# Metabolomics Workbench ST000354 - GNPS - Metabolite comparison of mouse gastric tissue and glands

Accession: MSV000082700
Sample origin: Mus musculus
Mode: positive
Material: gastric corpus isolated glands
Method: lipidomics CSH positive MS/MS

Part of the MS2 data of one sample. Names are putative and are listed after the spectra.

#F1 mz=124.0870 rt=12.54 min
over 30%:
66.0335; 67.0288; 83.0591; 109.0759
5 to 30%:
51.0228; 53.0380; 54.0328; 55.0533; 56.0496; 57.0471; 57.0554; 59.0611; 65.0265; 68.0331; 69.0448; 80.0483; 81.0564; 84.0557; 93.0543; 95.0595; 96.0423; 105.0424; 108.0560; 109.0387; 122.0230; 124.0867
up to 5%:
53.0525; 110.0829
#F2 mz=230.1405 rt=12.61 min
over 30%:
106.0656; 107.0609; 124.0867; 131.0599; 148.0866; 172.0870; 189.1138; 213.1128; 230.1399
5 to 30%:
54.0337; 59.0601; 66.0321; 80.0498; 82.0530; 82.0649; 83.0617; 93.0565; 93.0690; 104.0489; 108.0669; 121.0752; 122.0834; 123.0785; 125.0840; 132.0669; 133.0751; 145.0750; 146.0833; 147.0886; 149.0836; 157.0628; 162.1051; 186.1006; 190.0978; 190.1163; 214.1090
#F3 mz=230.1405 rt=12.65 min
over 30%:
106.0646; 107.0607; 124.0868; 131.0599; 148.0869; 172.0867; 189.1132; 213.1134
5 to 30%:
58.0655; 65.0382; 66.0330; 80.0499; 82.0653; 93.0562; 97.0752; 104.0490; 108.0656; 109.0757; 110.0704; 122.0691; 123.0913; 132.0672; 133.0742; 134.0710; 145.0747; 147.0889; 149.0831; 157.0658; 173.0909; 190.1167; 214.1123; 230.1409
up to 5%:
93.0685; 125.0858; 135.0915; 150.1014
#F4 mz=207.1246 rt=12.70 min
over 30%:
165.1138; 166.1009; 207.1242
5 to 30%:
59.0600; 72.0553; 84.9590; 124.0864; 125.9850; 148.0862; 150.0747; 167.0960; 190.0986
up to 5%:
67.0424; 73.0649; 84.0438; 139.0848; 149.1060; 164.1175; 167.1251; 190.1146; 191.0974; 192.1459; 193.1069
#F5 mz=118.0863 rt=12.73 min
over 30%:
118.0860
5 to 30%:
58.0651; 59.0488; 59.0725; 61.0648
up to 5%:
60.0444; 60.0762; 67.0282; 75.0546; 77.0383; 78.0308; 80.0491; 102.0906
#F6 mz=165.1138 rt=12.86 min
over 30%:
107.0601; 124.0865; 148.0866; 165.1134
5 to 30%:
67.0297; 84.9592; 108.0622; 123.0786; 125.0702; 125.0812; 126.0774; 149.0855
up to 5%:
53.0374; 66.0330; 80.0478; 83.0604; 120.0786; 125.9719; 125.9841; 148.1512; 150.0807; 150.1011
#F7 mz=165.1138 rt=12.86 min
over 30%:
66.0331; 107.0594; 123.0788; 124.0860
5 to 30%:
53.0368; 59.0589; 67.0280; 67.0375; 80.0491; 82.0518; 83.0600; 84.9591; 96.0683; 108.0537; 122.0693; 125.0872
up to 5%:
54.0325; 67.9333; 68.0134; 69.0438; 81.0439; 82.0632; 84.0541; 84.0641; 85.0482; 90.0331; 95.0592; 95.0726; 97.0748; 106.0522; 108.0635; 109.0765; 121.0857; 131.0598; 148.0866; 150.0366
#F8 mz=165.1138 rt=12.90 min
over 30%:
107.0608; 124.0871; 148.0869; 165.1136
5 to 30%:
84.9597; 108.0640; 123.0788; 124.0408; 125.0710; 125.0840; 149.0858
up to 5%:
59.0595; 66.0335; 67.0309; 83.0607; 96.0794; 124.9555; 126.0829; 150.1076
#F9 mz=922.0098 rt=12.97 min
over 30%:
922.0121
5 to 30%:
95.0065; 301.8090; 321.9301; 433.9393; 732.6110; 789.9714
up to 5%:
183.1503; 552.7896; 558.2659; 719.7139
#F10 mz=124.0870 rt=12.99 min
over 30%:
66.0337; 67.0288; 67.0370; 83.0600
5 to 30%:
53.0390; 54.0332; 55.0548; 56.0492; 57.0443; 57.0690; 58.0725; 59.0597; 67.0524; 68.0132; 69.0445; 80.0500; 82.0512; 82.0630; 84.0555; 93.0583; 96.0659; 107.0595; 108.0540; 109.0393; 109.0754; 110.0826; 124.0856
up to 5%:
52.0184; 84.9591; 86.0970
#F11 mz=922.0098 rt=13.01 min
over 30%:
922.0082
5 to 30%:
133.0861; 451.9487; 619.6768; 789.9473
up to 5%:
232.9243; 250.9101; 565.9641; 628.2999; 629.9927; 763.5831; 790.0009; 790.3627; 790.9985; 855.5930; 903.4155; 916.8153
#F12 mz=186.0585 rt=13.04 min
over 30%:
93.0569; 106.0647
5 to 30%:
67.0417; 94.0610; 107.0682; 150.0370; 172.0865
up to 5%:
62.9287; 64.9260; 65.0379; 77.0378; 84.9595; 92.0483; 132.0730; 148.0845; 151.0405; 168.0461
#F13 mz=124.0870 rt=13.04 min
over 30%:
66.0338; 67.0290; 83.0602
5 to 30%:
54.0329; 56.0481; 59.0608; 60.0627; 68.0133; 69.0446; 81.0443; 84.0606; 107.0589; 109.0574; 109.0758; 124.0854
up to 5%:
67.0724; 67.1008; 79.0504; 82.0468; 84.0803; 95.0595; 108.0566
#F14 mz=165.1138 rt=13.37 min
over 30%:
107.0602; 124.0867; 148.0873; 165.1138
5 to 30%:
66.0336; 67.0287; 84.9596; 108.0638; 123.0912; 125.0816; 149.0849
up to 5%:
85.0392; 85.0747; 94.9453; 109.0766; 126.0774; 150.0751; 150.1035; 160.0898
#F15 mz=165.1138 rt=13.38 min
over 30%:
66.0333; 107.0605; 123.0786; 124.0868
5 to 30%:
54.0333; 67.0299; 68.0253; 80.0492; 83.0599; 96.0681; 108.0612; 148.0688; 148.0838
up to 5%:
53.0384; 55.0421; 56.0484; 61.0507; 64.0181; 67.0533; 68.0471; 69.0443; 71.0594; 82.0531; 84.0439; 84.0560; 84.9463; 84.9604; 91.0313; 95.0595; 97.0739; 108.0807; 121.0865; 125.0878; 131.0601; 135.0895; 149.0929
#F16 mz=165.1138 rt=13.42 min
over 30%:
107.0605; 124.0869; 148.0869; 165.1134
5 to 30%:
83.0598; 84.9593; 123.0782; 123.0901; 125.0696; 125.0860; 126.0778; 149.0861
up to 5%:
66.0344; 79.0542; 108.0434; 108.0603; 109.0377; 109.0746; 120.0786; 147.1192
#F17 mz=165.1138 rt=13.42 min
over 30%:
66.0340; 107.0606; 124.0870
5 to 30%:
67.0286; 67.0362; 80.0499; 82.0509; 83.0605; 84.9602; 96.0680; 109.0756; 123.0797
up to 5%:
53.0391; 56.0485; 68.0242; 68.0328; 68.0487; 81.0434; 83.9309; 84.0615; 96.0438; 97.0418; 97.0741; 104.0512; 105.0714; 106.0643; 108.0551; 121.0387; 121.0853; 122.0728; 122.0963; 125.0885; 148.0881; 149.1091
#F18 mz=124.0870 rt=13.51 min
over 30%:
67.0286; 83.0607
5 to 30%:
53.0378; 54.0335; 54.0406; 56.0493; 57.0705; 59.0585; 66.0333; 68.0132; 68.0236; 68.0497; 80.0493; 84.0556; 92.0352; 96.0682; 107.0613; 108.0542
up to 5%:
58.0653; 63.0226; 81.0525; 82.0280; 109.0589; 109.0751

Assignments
F1 (124.0870): Ion formula C6H10N3+; adduct and structure open.
Peaks:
  m/z 51.0228 C4H3+ (C2H7N3 lost)
  m/z 53.0380 C4H5+ (C2H5N3 lost)
  m/z 54.0328 C3H4N+ (C3H6N2 lost)
  m/z 55.0533 C4H7+ (C2H3N3 lost)
  m/z 56.0496 C3H6N+ (C3H4N2 lost)
  m/z 59.0611 C2H7N2+ (C4H3N lost)
  m/z 66.0335 C4H4N+ (C2H6N2 lost)
  m/z 67.0288 C3H3N2+ (C3H7N lost)
  m/z 69.0448 C3H5N2+ (C3H5N lost)
  m/z 84.0557 C3H6N3+ (C3H4 lost)
  m/z 95.0595 C5H7N2+ (CH3N lost)
  m/z 108.0560 C5H6N3+ (CH4 lost)
  m/z 124.0867 C6H10N3+ precursor
F2 (230.1405): Ion formula C12H16N5+; adduct and structure open.
Peaks:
  m/z 54.0337 C3H4N+
  m/z 59.0601 C2H7N2+
  m/z 80.0498 C5H6N+
  m/z 82.0649 C5H8N+
  m/z 93.0565 C6H7N+•
  m/z 93.0690 C7H9+
  m/z 104.0489 C7H6N+
  m/z 106.0656 C7H8N+
  m/z 107.0609 C6H7N2+
  m/z 121.0752 C7H9N2+
  m/z 124.0867 C6H10N3+
  m/z 131.0599 C8H7N2+ (C4H9N3 lost)
  m/z 133.0751 C8H9N2+ (C4H7N3 lost)
  m/z 145.0750 C9H9N2+ (C3H7N3 lost)
  m/z 146.0833 C9H10N2+•
  m/z 148.0866 C8H10N3+ (C4H6N2 lost)
  m/z 172.0870 C10H10N3+ (C2H6N2 lost)
  m/z 189.1138 C10H13N4+ (C2H3N lost)
  m/z 213.1128 C12H13N4+ (NH3 lost)
  m/z 214.1090 C11H12N5+ (CH4 lost)
  m/z 230.1399 C12H16N5+ precursor
F3 (230.1405): Best ion formula, uncertain: C12H16N5+.
Peaks:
  m/z 58.0655 C3H8N+
  m/z 65.0382 C5H5+
  m/z 66.0330 C4H4N+
  m/z 80.0499 C5H6N+
  m/z 82.0653 C5H8N+
  m/z 97.0752 C5H9N2+
  m/z 104.0490 C7H6N+
  m/z 106.0646 C7H8N+
  m/z 107.0607 C6H7N2+
  m/z 109.0757 C6H9N2+
  m/z 110.0704 C5H8N3+
  m/z 123.0913 C7H11N2+
  m/z 124.0868 C6H10N3+
  m/z 131.0599 C8H7N2+ (C4H9N3 lost)
  m/z 132.0672 C8H8N2+•
  m/z 134.0710 C7H8N3+ (C5H8N2 lost)
  m/z 135.0915 C8H11N2+ (C4H5N3 lost)
  m/z 148.0869 C8H10N3+ (C4H6N2 lost)
  m/z 172.0867 C10H10N3+ (C2H6N2 lost)
  m/z 189.1132 C10H13N4+ (C2H3N lost)
  m/z 213.1134 C12H13N4+ (NH3 lost)
  m/z 230.1409 C12H16N5+ precursor
F4 (207.1246): Ion formula C10H15N4O+; adduct and structure open.
Peaks:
  m/z 59.0600 C2H7N2+
  m/z 73.0649 C4H9O+
  m/z 124.0864 C6H10N3+ (C4H5NO lost)
  m/z 148.0862 C8H10N3+ (C2H5NO lost)
  m/z 164.1175 C9H14N3+ (HNCO lost)
  m/z 165.1138 C8H13N4+ (C2H2O lost)
  m/z 207.1242 C10H15N4O+ precursor
F5 (118.0863): Ion formula C5H12NO2+; adduct and structure open.
Candidates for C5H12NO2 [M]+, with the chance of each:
  methoxycarbonyl(trimethyl)azanium, COC(=O)[N+](C)(C)C (0.26)
  C[N+](C)(C)COC=O (in silico) (0.04)
  something else (0.70)
Peaks:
  m/z 58.0651 C3H8N+ (C2H4O2 lost)
  m/z 59.0488 C3H7O+ (C2H5NO lost)
  m/z 60.0444 C2H6NO+ (C3H6O lost)
  m/z 61.0648 C3H9O+ (C2H3NO lost)
  m/z 118.0860 C5H12NO2+ precursor
F6 (165.1138): Ion formula C8H13N4+; adduct and structure open.
Peaks:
  m/z 67.0297 C3H3N2+ (C5H10N2 lost)
  m/z 83.0604 C4H7N2+ (C4H6N2 lost)
  m/z 107.0601 C6H7N2+ (C2H6N2 lost)
  m/z 124.0865 C6H10N3+ (C2H3N lost)
  m/z 125.0812 C5H9N4+ (C3H4 lost)
  m/z 148.0866 C8H10N3+ (NH3 lost)
  m/z 165.1134 C8H13N4+ precursor
F7 (165.1138): Ion formula C8H13N4+; adduct and structure open. This ion alone may not settle the call.
Peaks:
  m/z 66.0331 C4H4N+ (C4H9N3 lost)
  m/z 80.0491 C5H6N+ (C3H7N3 lost)
  m/z 81.0439 C4H5N2+ (C4H8N2 lost)
  m/z 83.0600 C4H7N2+ (C4H6N2 lost)
  m/z 107.0594 C6H7N2+ (C2H6N2 lost)
  m/z 123.0788 C6H9N3+•
  m/z 124.0860 C6H10N3+ (C2H3N lost)
F8 (165.1138): Ion formula C8H13N4+; adduct and structure open.
Peaks:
  m/z 59.0595 C2H7N2+
  m/z 83.0607 C4H7N2+ (C4H6N2 lost)
  m/z 107.0608 C6H7N2+ (C2H6N2 lost)
  m/z 124.0871 C6H10N3+ (C2H3N lost)
  m/z 148.0869 C8H10N3+ (NH3 lost)
  m/z 165.1136 C8H13N4+ precursor
F9 (922.0098): No annotation.
F10 (124.0870): Ion formula C6H10N3+; adduct and structure open. Class: Diazines.
Peaks:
  m/z 52.0184 C3H2N+ (C3H8N2 lost)
  m/z 53.0390 C4H5+ (C2H5N3 lost)
  m/z 54.0332 C3H4N+ (C3H6N2 lost)
  m/z 55.0548 C4H7+ (C2H3N3 lost)
  m/z 56.0492 C3H6N+ (C3H4N2 lost)
  m/z 57.0443 C2H5N2+ (C4H5N lost)
  m/z 57.0690 C4H9+ (C2HN3 lost)
  m/z 59.0597 C2H7N2+ (C4H3N lost)
  m/z 66.0337 C4H4N+ (C2H6N2 lost)
  m/z 67.0288 C3H3N2+ (C3H7N lost)
  m/z 69.0445 C3H5N2+ (C3H5N lost)
  m/z 80.0500 C5H6N+ (CH4N2 lost)
  m/z 83.0600 C4H7N2+ (C2H3N lost)
  m/z 84.0555 C3H6N3+ (C3H4 lost)
  m/z 107.0595 C6H7N2+ (NH3 lost)
  m/z 124.0856 C6H10N3+ precursor
F11 (922.0098): No confident match or formula.
F12 (186.0585): Likely formula C8H11NO2S ([M+H]+, ion C8H12NO2S+). Class: Pyridines and derivatives.
Peaks:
  m/z 77.0378 C6H5+
  m/z 93.0569 C6H7N+•
  m/z 106.0647 C7H8N+ (CH4O2S lost)
  m/z 150.0370 C8H8NS+ (2 H2O lost)
F13 (124.0870): Ion formula C6H10N3+; adduct and structure open. Class: Diazines.
Peaks:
  m/z 54.0329 C3H4N+ (C3H6N2 lost)
  m/z 59.0608 C2H7N2+ (C4H3N lost)
  m/z 66.0338 C4H4N+ (C2H6N2 lost)
  m/z 67.0290 C3H3N2+ (C3H7N lost)
  m/z 69.0446 C3H5N2+ (C3H5N lost)
  m/z 81.0443 C4H5N2+ (C2H5N lost)
  m/z 83.0602 C4H7N2+ (C2H3N lost)
  m/z 95.0595 C5H7N2+ (CH3N lost)
  m/z 124.0854 C6H10N3+ precursor
F14 (165.1138): Ion formula C8H13N4+; adduct and structure open.
Peaks:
  m/z 66.0336 C4H4N+ (C4H9N3 lost)
  m/z 67.0287 C3H3N2+ (C5H10N2 lost)
  m/z 107.0602 C6H7N2+ (C2H6N2 lost)
  m/z 123.0912 C7H11N2+ (CH2N2 lost)
  m/z 124.0867 C6H10N3+ (C2H3N lost)
  m/z 125.0816 C5H9N4+ (C3H4 lost)
  m/z 148.0873 C8H10N3+ (NH3 lost)
  m/z 165.1138 C8H13N4+ precursor
F15 (165.1138): Ion formula C8H13N4+; adduct and structure open.
Peaks:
  m/z 54.0333 C3H4N+
  m/z 66.0333 C4H4N+ (C4H9N3 lost)
  m/z 67.0299 C3H3N2+ (C5H10N2 lost)
  m/z 80.0492 C5H6N+ (C3H7N3 lost)
  m/z 83.0599 C4H7N2+ (C4H6N2 lost)
  m/z 84.0560 C3H6N3+ (C5H7N lost)
  m/z 107.0605 C6H7N2+ (C2H6N2 lost)
  m/z 123.0786 C6H9N3+•
  m/z 124.0868 C6H10N3+ (C2H3N lost)
F16 (165.1138): Ion formula C8H13N4+; adduct and structure open.
Peaks:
  m/z 66.0344 C4H4N+ (C4H9N3 lost)
  m/z 83.0598 C4H7N2+ (C4H6N2 lost)
  m/z 107.0605 C6H7N2+ (C2H6N2 lost)
  m/z 124.0869 C6H10N3+ (C2H3N lost)
  m/z 148.0869 C8H10N3+ (NH3 lost)
  m/z 165.1134 C8H13N4+ precursor
F17 (165.1138): Ion formula C8H13N4+; adduct and structure open.
Peaks:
  m/z 66.0340 C4H4N+ (C4H9N3 lost)
  m/z 67.0286 C3H3N2+ (C5H10N2 lost)
  m/z 68.0487 C4H6N+ (C4H7N3 lost)
  m/z 80.0499 C5H6N+ (C3H7N3 lost)
  m/z 83.0605 C4H7N2+ (C4H6N2 lost)
  m/z 107.0606 C6H7N2+ (C2H6N2 lost)
  m/z 108.0551 C5H6N3+ (C3H7N lost)
  m/z 109.0756 C6H9N2+ (C2H4N2 lost)
  m/z 123.0797 C6H9N3+•
  m/z 124.0870 C6H10N3+ (C2H3N lost)
F18 (124.0870): Ion formula C6H10N3+; adduct and structure open. Class: Diazines.
Peaks:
  m/z 53.0378 C4H5+ (C2H5N3 lost)
  m/z 54.0335 C3H4N+ (C3H6N2 lost)
  m/z 56.0493 C3H6N+ (C3H4N2 lost)
  m/z 57.0705 C4H9+ (C2HN3 lost)
  m/z 66.0333 C4H4N+ (C2H6N2 lost)
  m/z 67.0286 C3H3N2+ (C3H7N lost)
  m/z 68.0497 C4H6N+ (C2H4N2 lost)
  m/z 80.0493 C5H6N+ (CH4N2 lost)
  m/z 83.0607 C4H7N2+ (C2H3N lost)
  m/z 84.0556 C3H6N3+ (C3H4 lost)
  m/z 107.0613 C6H7N2+ (NH3 lost)
